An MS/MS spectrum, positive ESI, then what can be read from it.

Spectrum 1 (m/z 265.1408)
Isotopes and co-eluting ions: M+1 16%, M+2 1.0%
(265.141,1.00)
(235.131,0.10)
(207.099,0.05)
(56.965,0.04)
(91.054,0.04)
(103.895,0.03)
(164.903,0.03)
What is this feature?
Ion C13H22NaO4+, likely [M+Na]+ of C13H22O4; structure open. This ion alone may not settle the call. Observed at 4.7 min. CE 60.
Assigned peaks: 265.141: C13H22NaO4+ (precursor); 235.131: C12H20NaO3+ loss of CH2O; 207.099: C10H16NaO3+ loss of C3H6O; 91.054: C7H7+ loss of C6H15NaO4

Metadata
Organism: Quercus ilex
Instrument: Thermo Q Exactive Orbitrap
Study design: Holm oak seedlings from two populations were either kept well watered and uninoculated or exposed to combined stress (Phytophthora cinnamomi inoculation plus withheld water). Leaf metabolomes were compared on day 12 to find pathways tied to pathogen and drought response.
Time: day 12
Method: positive mode
Treatment: combined stress (P. cinnamomi inoculation plus drought)
Material: leaf
Run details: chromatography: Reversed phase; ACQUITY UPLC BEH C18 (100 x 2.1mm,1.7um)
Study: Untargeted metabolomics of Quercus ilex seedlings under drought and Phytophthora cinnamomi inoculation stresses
